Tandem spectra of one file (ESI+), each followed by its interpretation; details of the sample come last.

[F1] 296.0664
86.0966	16	C5H12N+
104.1071	100	C5H14NO+ choline
115.0873	2
206.0352	3
224.0449	2
236.9928	25	C5H11KO6P+ from *CCOP(=O)([O-])OCC(O)CO
296.0665	25	precursor
ID: C8H20NO6P, seen as [M+K]+; assigned to Glycero-3-phosphocholine, C[N+](C)(C)CCOP(=O)([O-])OCC(O)CO. Likely class: Glycerophospholipids. RT = 0.3 min.
Structure candidates for C8H20NO6P [M+K]+, most likely first: Glycero-3-phosphocholine, C[N+](C)(C)CCOP(=O)([O-])OCC(O)CO (0.95); not listed (0.05)

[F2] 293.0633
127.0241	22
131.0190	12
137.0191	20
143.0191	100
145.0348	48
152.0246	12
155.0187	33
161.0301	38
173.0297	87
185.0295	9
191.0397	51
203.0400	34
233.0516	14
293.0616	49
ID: No confident match or formula. RT = 0.3 min

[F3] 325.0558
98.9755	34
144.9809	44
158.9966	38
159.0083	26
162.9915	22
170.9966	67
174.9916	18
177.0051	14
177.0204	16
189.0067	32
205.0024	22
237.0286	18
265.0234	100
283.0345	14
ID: Unknown. RT = 0.3 min

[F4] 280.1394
70.0656	36	C4H8N+
72.0812	24	C4H10N+
84.0444	15	C4H6NO+
115.0868	42
118.0863	25	C5H12NO2+
120.0807	51	C8H10N+
130.0502	29	C5H8NO3+
130.0867	21	C6H12NO2+
196.0974	13	C10H14NO3+ (loss of CH8O4)
198.1128	16	C10H16NO3+ (loss of CH6O4)
216.1234	54	C10H18NO4+ (loss of CH2O2 + H2O)
234.1339	20	C10H20NO5+ (loss of CH2O2)
244.1187	53	C11H18NO5+ (loss of 2 H2O)
262.1288	100	C11H20NO6+ (loss of H2O)
ID: Ion C11H22NO7+, likely [M+H]+ of C11H21NO7; structure open. Likely class: Carboxylic acids and derivatives. RT = 0.3 min

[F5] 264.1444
86.0966	29	C5H12N+
87.0317	8
88.0395	5	C3H6NO2+
98.0963	4	C6H12N+
128.1069	6	C7H14NO+
131.0580	22
132.1019	8	C6H14NO2+
182.1180	12	C10H16NO2+ (loss of CH6O4)
200.1283	100	C10H18NO3+ (loss of CH2O2 + H2O)
218.1393	27	C10H20NO4+ (loss of CH2O2)
228.1233	33	C11H18NO4+ (loss of 2 H2O)
246.1086	4
246.1340	85	C11H20NO5+ (loss of H2O)
264.1450	5	precursor
ID: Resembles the [M+H]+ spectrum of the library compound (CC(C)CC(NC(C=O)C(O)C(O)C(O)CO)C(=O)O, m/z 294.1547); the precursor differs by -CH2O. That gives C11H21NO6 ([M+H]+). The scaffold is a hypothesis. RT = 0.4 min

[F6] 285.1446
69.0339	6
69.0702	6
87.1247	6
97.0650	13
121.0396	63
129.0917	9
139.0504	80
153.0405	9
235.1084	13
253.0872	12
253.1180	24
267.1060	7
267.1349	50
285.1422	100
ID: Unknown. RT = 0.5 min

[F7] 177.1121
55.0183	3
81.0701	7	C6H9+ (loss of C2H8O4)
89.0598	14	C4H9O2+ (loss of C4H8O2)
95.0855	6	C7H11+ (loss of CH6O4)
97.0649	100	C6H9O+ (loss of C2H8O3)
113.0598	2
123.0805	8	C8H11O+ (loss of 3 H2O)
141.0911	68	C8H13O2+ (loss of 2 H2O)
ID: Ion C8H17O4+, likely [M+H]+ of C8H16O4; structure open. RT = 0.5 min.
Structure candidates for C8H16O4 [M+H]+, most likely first: CC(O)C1(O)CCC(O)OC1C (in silico) (0.08); 2,3-Dihydropyrenophorolic acid, CC(O)CCC(O)CCC(=O)O (0.04); not listed (0.88)

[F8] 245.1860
70.0654	82	C4H8N+
95.0491	10	C6H7O+
97.0650	10	C6H9O+
99.0442	14	C5H7O2+
111.0446	9	C6H7O2+
116.0706	100	C5H10NO2+
151.0754	15
181.0855	8
182.1541	41	C11H20NO+ (loss of CH5NO2)
191.1079	9
199.0642	23
217.0750	16
227.1754	26	C12H23N2O2+ (loss of H2O)
228.1592	15	C12H22NO3+ (loss of NH3)
ID: Ion C12H25N2O3+, likely [M+H]+ of C12H24N2O3; structure open. Likely class: Carboxylic acids and derivatives. RT = 0.7 min

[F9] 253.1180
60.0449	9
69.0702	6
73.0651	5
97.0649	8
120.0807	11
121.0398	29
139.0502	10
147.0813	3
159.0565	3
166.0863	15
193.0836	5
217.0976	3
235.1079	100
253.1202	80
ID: Not annotated. RT = 0.7 min

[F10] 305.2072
70.0655	76	C4H8N+
89.0207	5
111.0841	5
112.0759	5	C6H10NO+
115.0870	11	C5H11N2O+
116.0706	100	C5H10NO2+
128.0704	6	C6H10NO2+
156.1389	10	C9H18NO+
187.1085	6	C8H15N2O3+
251.1758	7	C14H23N2O2+ (loss of 3 H2O)
287.1976	7	C14H27N2O4+ (loss of H2O)
288.1819	9
305.2071	19	precursor
ID: Ion C14H29N2O5+, likely [M+H]+ of C14H28N2O5; structure open. Likely class: Carboxylic acids and derivatives. RT = 1.0 min.
Structure candidates for C14H28N2O5 [M+H]+, most likely first: CC(O)CCCCC(O)CC(=O)NC(CCCN)C(=O)O (in silico) (0.08); NCCCC(NC(=O)CC(O)CCCCCCO)C(=O)O (in silico) (0.08); CCCCCC(O)C(O)CC(=O)NC(CCCN)C(=O)O (in silico) (0.03); not listed (0.81)

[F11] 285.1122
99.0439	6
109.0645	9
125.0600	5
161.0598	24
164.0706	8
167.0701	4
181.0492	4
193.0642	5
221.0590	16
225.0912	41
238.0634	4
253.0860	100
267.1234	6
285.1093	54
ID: Unassigned. RT = 1.9 min

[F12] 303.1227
67.0164	5
72.0813	8
137.0598	100	C8H9O2+
151.0762	9	C9H11O2+
153.0548	7	C8H9O3+
183.0811	14	C13H11O+
211.0757	17	C14H11O2+ (loss of C3H8O3)
243.1015	20	C15H15O3+ (loss of C2H4O2)
271.0966	12	C16H15O4+ (loss of CH4O)
283.0850	6
288.1000	15	C16H16O5+•
ID: Ion formula C17H19O5+; adduct and structure open. RT = 2.0 min.
Structure candidates for C17H18O5 [M+H]+, most likely first: COc1cc(C2Oc3cc(OC)c(O)cc3C2C)ccc1O (0.09); Griffithane D, COC1=CC(=O)C(CCCc2ccc(O)c(OC)c2)=CC1=O (0.08); COC1=CC(=O)C(C(C)Cc2ccc(OC)c(O)c2)=CC1=O (0.05); not listed (0.78)

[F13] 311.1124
103.0389	29	C4H7O3+
191.0695	13	C11H11O3+
192.0788	22	C11H12O3+•
197.0806	52	C10H13O4+
206.0576	34	C11H10O4+•
209.0817	16	C11H13O4+
221.0809	100	C12H13O4+ (loss of C3H6O3)
223.0967	26	C12H15O4+ (loss of C3H4O3)
236.0681	49	C12H12O5+•
247.0960	12	C14H15O4+ (loss of CH2O2 + H2O)
251.0921	36	C13H15O5+ (loss of C2H4O2)
275.0912	16	C15H15O5+ (loss of 2 H2O)
293.1022	13	C15H17O6+ (loss of H2O)
293.1499	16
ID: Ion formula C15H19O7+; adduct and structure open. RT = 2.0 min

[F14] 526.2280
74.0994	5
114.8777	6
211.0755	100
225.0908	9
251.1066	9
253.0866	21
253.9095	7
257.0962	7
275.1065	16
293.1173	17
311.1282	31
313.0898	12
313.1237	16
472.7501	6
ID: Unassigned. RT = 2.2 min

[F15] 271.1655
99.0440	16	C5H7O2+
109.0649	13	C7H9O+
137.0598	100	C8H9O2+
137.0965	12	C9H13O+
154.1226	34	C9H16NO+
165.0708	14
172.1333	12	C9H18NO2+ (loss of C4H5NO2)
179.0703	19	C10H11O3+ (loss of C3H12N2O)
183.0806	14
193.1224	9	C12H17O2+ (loss of CH6N2O2)
211.0747	13
211.1331	17	C12H19O3+ (loss of CH4N2O)
228.1598	10	C12H22NO3+ (loss of HNCO)
235.1334	9
ID: Best ion formula, uncertain: C13H23N2O4+. This ion alone may not settle the call. RT = 2.4 min

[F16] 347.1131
121.0651	21	C8H9O+
123.0441	44	C7H7O2+
137.0597	54	C8H9O2+
147.0440	47	C9H7O2+
149.0596	40	C9H9O2+
151.0392	37	C8H7O3+
151.0756	16	C9H11O2+
167.0704	90	C9H11O3+
175.0755	100	C11H11O2+
181.0502	20	C9H9O4+
181.0860	81	C10H13O3+
271.0945	15
301.1084	22
329.1080	22
ID: Ion C18H19O7+, likely [M+H]+ of C18H18O7; structure open. RT = 2.5 min

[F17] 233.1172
95.0856	25	C7H11+
117.0700	15	C9H9+
141.0697	15	C11H9+ (loss of C3H8O3)
143.0857	17	C11H11+ (loss of C3H6O3)
145.0647	44	C10H9O+ (loss of C4H8O2)
145.1015	30	C11H13+ (loss of C3H4O3)
155.0859	16	C12H11+ (loss of C2H6O3)
158.0731	32	C11H10O+•
173.0961	78	C12H13O+ (loss of C2H4O2)
175.1117	11	C12H15O+ (loss of C2H2O2)
192.0781	13	C11H12O3+•
201.0910	92	C13H13O2+ (loss of CH4O)
205.0850	13
233.1174	100	precursor
ID: Ion formula C14H17O3+; adduct and structure open. RT = 2.6 min

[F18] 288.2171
67.0546	7	C5H7+
73.0287	8	C3H5O2+
99.0442	9	C5H7O2+
101.0600	6	C5H9O2+
109.1014	8	C8H13+
125.0964	7	C8H13O+
137.0965	6	C9H13O+
141.0916	6	C8H13O2+
149.0962	9	C10H13O+
199.1330	100	C11H19O3+ (loss of C4H11NO)
207.1374	15	C13H19O2+ (loss of C2H11NO2)
225.1483	13	C13H21O3+ (loss of C2H9NO)
253.1443	13
288.2174	37	precursor
ID: Ion formula C15H30NO4+; adduct and structure open. RT = 2.7 min

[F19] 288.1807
81.0700	6	C6H9+
95.0857	6	C7H11+
99.0442	8	C5H7O2+
101.0600	7	C5H9O2+
109.1012	14	C8H13+
141.0915	10	C8H13O2+
149.0964	6	C10H13O+
199.1330	100	C11H19O3+ (loss of C3H7NO2)
207.1382	20	C13H19O2+ (loss of CH7NO3)
211.1330	7	C12H19O3+ (loss of C2H7NO2)
225.1492	12	C13H21O3+ (loss of CH5NO2)
235.0973	6
243.1590	6	C13H23O4+ (loss of CH3NO)
253.1429	15	C14H21O4+ (loss of H2O + NH3)
ID: Ion formula C14H26NO5+; adduct and structure open. RT = 2.7 min

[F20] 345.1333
123.0442	60	C7H7O2+
131.0493	11	C9H7O+
135.0441	9	C8H7O2+
137.0601	7	C8H9O2+
147.0444	21	C9H7O2+
163.0389	14	C9H7O3+
165.0550	38	C9H9O3+
177.0548	10	C10H9O3+
191.0704	35	C11H11O3+
193.0499	100	C10H9O4+
295.0968	7	C18H15O4+ (loss of CH6O2)
313.1074	42	C18H17O5+ (loss of CH4O)
327.0856	9
345.1339	20	precursor
ID: Ion formula C19H21O6+; adduct and structure open. RT = 2.7 min

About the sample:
Organism: Homo sapiens
Instrument: Q Exactive
Run details: material: skin swab
Title: Pharm vs Control Skin study
Keywords: Skin, Metabolomics, Drugs
